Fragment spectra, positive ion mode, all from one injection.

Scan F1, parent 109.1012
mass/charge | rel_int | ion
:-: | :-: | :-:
55.0547 | 0.078 | C4H7+ loss of C4H6
67.0546 | 1.000 | C5H7+ loss of C3H6
69.0702 | 0.044 | C5H9+ loss of C3H4
79.0544 | 0.084 | C6H7+ loss of C2H6
81.0700 | 0.328 | C6H9+ loss of C2H4
107.0855 | 0.042 | 
109.1011 | 0.878 | precursor
Annotation?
Ion formula C8H13+; adduct and structure open. (p = 1.00). Observed at 4.4 min.

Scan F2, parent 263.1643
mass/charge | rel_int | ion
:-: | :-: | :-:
81.0700 | 0.335 | C6H9+
107.0856 | 0.285 | C8H11+
109.0648 | 0.290 | C7H9O+
119.0856 | 0.324 | C9H11+
133.1012 | 0.537 | 
137.0961 | 0.825 | C9H13O+
149.0961 | 0.464 | C10H13O+
161.0961 | 0.363 | C11H13O+
245.1536 | 0.401 | C16H21O2+ loss of H2O
263.1640 | 1.000 | precursor
What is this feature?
Ion formula C16H23O3+; adduct and structure open. (p = 1.00). Observed at 4.4 min.

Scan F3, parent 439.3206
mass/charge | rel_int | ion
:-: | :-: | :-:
69.0702 | 0.388 | C5H9+
81.0701 | 0.441 | C6H9+
95.0855 | 0.588 | C7H11+
107.0855 | 0.450 | C8H11+
109.1012 | 0.505 | C8H13+
123.1168 | 0.406 | C9H15+
137.1325 | 0.466 | C10H17+
283.1695 | 0.449 | C19H23O2+
421.3134 | 0.468 | 
439.3225 | 1.000 | precursor
What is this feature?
Ion formula C29H43O3+; adduct and structure open. (p = 0.95). Observed at 4.4 min.

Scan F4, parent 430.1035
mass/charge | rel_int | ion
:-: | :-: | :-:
132.0444 | 0.095 | C8H6NO+
185.0710 | 0.117 | C11H9N2O+
227.0818 | 0.095 | C13H11N2O2+
255.0764 | 0.180 | C14H11N2O3+
263.0452 | 0.132 | 
281.0558 | 0.065 | C15H9N2O4+
350.0925 | 0.224 | C22H12N3O2+ loss of CH4O4
394.0815 | 0.087 | C23H12N3O4+ loss of 2 H2O
412.0928 | 1.000 | C23H14N3O5+ loss of H2O
430.1033 | 0.178 | precursor
Which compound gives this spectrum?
Tentative composition C23H16N3O6+. (p = 0.55). Observed at 4.5 min.

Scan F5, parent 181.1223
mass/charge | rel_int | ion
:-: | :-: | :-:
81.0700 | 0.056 | C6H9+
93.0699 | 0.092 | C7H9+ loss of C4H8O2
95.0855 | 0.084 | C7H11+ loss of C4H6O2
107.0855 | 0.161 | C8H11+ loss of C3H6O2
121.1011 | 0.188 | 
135.1168 | 0.266 | 
139.0753 | 0.053 | C8H11O2+ loss of C3H6
145.1012 | 0.063 | 
163.1118 | 0.224 | C11H15O+ loss of H2O
181.1222 | 1.000 | precursor
What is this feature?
[M+H]+ of Dihydroactinidiolide (C11H16O2); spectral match. CC1(C)CCCC2(C)OC(=O)C=C12. Belongs to Organoheterocyclic compounds / Benzofurans. Observed at 4.5 min.

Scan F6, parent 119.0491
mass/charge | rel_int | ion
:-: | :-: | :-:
65.0390 | 0.069 | C5H5+ loss of C3H2O
91.0543 | 1.000 | C7H7+ loss of CO
109.0648 | 0.361 | 
117.0699 | 0.112 | 
119.0491 | 0.397 | precursor
What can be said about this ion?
Ion formula C8H7O+; adduct and structure open. (p = 1.00). Observed at 4.5 min.

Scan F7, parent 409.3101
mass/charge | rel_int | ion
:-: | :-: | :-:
69.0702 | 0.217 | C5H9+
81.0701 | 0.276 | C6H9+
95.0856 | 0.362 | C7H11+
107.0856 | 0.306 | C8H11+
109.1013 | 0.408 | C8H13+
121.1011 | 0.234 | 
123.1169 | 0.230 | C9H15+
145.1012 | 0.205 | 
391.3003 | 0.257 | C28H39O+ loss of H2O
409.3102 | 1.000 | precursor
Best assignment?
Ion formula C28H41O2+; adduct and structure open. (p = 1.00). Observed at 4.5 min.

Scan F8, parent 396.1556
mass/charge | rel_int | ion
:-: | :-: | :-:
193.0760 | 0.146 | C13H9N2+
209.0710 | 0.082 | C13H9N2O+
219.0553 | 0.921 | 
221.0710 | 0.308 | C14H9N2O+
237.0659 | 0.229 | C14H9N2O2+
265.0608 | 1.000 | C15H9N2O3+
304.1443 | 0.103 | C19H18N3O+ loss of C2H4O4
350.1501 | 0.203 | C20H20N3O3+ loss of CH2O2
368.1607 | 0.328 | C20H22N3O4+ loss of CO
396.1556 | 0.723 | precursor
Best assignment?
C21H22N3O5+; most likely C21H21N3O5 as [M+H]+. No structure assigned. (p = 0.98). Observed at 4.5 min.

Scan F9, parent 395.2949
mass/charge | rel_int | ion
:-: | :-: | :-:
69.0702 | 0.446 | C5H9+
81.0701 | 0.284 | C6H9+
95.0855 | 0.357 | C7H11+
107.0855 | 0.230 | C8H11+
109.1012 | 0.348 | C8H13+
267.1745 | 0.443 | C19H23O+
284.1768 | 0.246 | C19H24O2+•
333.2396 | 0.311 | 
377.2840 | 0.251 | C27H37O+ loss of H2O
395.2936 | 1.000 | precursor
What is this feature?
Ion formula C27H39O2+; adduct and structure open. Class: Steroids and steroid derivatives. (p = 1.00). Observed at 4.5 min.

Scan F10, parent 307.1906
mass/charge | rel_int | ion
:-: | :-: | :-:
57.0704 | 0.161 | C4H9+
81.0700 | 0.190 | C6H9+
85.0649 | 0.197 | C5H9O+
93.0699 | 0.146 | C7H9+
95.0855 | 0.188 | C7H11+
107.0491 | 0.193 | C7H7O+
177.0910 | 0.950 | C11H13O2+
205.1223 | 1.000 | C13H17O2+
289.1798 | 0.214 | C18H25O3+ loss of H2O
307.1904 | 0.230 | precursor
What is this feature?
Ion formula C18H27O4+; adduct and structure open. (p = 0.99). Observed at 4.5 min.

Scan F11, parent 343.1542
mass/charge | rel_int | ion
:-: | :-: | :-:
103.0542 | 0.211 | C8H7+
131.0491 | 0.324 | C9H7O+
137.0597 | 1.000 | C8H9O2+
145.0648 | 0.242 | C10H9O+
151.0754 | 0.391 | C9H11O2+
161.0597 | 0.378 | C10H9O2+
163.0754 | 0.603 | C10H11O2+
204.0781 | 0.312 | C12H12O3+•
219.1016 | 0.540 | C13H15O3+
343.1541 | 0.237 | precursor
Annotation?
Ion formula C20H23O5+; adduct and structure open. (p = 1.00). Observed at 4.5 min.

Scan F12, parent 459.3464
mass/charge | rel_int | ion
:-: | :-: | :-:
69.0702 | 0.338 | C5H9+
81.0701 | 0.337 | C6H9+
95.0856 | 0.445 | C7H11+
97.0649 | 0.448 | C6H9O+
107.0855 | 0.298 | C8H11+
109.1012 | 1.000 | C8H13+
127.1117 | 0.279 | C8H15O+
135.1169 | 0.312 | 
137.1325 | 0.385 | C10H17+
459.3533 | 0.430 | 
Identity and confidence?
Ion formula C29H47O4+; adduct and structure open. (p = 0.99). Observed at 4.5 min.

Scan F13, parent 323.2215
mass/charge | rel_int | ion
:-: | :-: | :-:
81.0701 | 1.000 | C6H9+
93.0699 | 0.329 | C7H9+
95.0855 | 0.795 | C7H11+
107.0855 | 0.382 | C8H11+
109.0648 | 0.476 | C7H9O+
109.1012 | 0.518 | C8H13+
121.1012 | 0.403 | 
277.1775 | 0.327 | 
305.1730 | 0.342 | 
305.2113 | 0.423 | C19H29O3+ loss of H2O
Which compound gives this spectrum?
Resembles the [M+H-H2O]+ spectrum of FA 18:3;O2 (m/z 293.2111); the precursor differs by +CH2O. That gives C19H31O4+. The scaffold is a hypothesis. Observed at 4.5 min.

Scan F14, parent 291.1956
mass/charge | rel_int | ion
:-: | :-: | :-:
81.0700 | 0.889 | C6H9+
93.0699 | 0.471 | C7H9+
95.0855 | 0.910 | C7H11+
107.0855 | 0.557 | C8H11+
109.0648 | 0.656 | C7H9O+
109.1012 | 0.542 | C8H13+
121.1011 | 0.595 | 
135.0804 | 1.000 | C9H11O+
273.1849 | 0.400 | C18H25O2+ loss of H2O
291.1954 | 0.986 | precursor
Identity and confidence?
Ion formula C18H27O3+; adduct and structure open. (p = 1.00). Observed at 4.5 min.

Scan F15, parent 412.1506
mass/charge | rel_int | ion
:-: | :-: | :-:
253.0608 | 0.279 | C14H9N2O3+
263.0452 | 1.000 | 
281.0557 | 0.737 | C15H9N2O4+
What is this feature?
Ion formula C21H22N3O6+; adduct and structure open. (p = 0.92). Observed at 4.6 min.
Ranked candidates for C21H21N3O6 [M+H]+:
CCOC(=O)c1c[nH]c2c(=O)[nH]c3ccc(C=CC(=O)NCCC(=O)OC)cc3c12, p=9%
CCOC(=O)c1c[nH]c2c(=O)[nH]c3ccc(C=CC(=O)N(CC)C(=O)OC)cc3c12, p=3%
not listed, p=88%

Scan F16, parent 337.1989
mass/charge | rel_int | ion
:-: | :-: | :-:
149.0234 | 0.157 | 
275.1983 | 1.000 | C16H28NaO2+ loss of CH2O3
337.1985 | 0.583 | precursor
What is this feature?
C17H30NaO5+; most likely C17H30O5 as [M+Na]+. No structure assigned. (p = 0.93). Observed at 4.6 min.

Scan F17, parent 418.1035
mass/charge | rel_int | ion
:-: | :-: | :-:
314.0922 | 0.061 | C19H12N3O2+
340.0716 | 0.116 | 
342.0874 | 0.358 | C20H12N3O3+ loss of C2H4O3
400.0928 | 1.000 | C22H14N3O5+ loss of H2O
418.1028 | 0.108 | precursor
Identity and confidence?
C22H16N3O6+; most likely C22H15N3O6 as [M+H]+. No structure assigned. (p = 0.85). Observed at 4.6 min.

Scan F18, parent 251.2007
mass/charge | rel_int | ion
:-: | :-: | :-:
81.0700 | 1.000 | C6H9+
95.0855 | 0.799 | C7H11+
107.0855 | 0.435 | C8H11+
109.1012 | 0.533 | C8H13+
121.1011 | 0.443 | 
123.1167 | 0.331 | C9H15+
135.1168 | 0.731 | 
177.1273 | 0.421 | C12H17O+ loss of C4H10O
195.1379 | 0.543 | C12H19O2+ loss of C4H8
251.2008 | 0.584 | precursor
Which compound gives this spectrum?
Ion formula C16H27O2+; adduct and structure open. Class: Fatty Acyls. (p = 1.00). Observed at 4.6 min.

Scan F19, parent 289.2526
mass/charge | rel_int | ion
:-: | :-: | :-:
81.0700 | 0.405 | C6H9+
95.0855 | 0.525 | C7H11+
107.0855 | 0.270 | C8H11+
109.1012 | 0.655 | C8H13+
119.0855 | 0.302 | C9H11+
121.1011 | 0.298 | 
123.1167 | 0.481 | C9H15+
147.1168 | 0.334 | 
271.2419 | 0.799 | C20H31+ loss of H2O
289.2525 | 1.000 | precursor
Best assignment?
Ion formula C20H33O+; adduct and structure open. (p = 1.00). Observed at 4.6 min.

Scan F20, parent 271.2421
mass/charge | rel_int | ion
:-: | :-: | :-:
81.0701 | 0.139 | C6H9+
95.0855 | 0.214 | C7H11+
109.1012 | 0.211 | C8H13+
121.1011 | 0.139 | 
147.1168 | 0.136 | 
159.1169 | 0.136 | C12H15+
161.1325 | 0.178 | C12H17+
215.1794 | 0.149 | C16H23+ loss of C4H8
243.0766 | 0.159 | 
271.2418 | 1.000 | precursor
What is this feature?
Ion formula C20H31+; adduct and structure open. (p = 1.00). Observed at 4.6 min.

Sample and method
Source given for the study: environmental samples
Mass spectrometer: Q Exactive
Method: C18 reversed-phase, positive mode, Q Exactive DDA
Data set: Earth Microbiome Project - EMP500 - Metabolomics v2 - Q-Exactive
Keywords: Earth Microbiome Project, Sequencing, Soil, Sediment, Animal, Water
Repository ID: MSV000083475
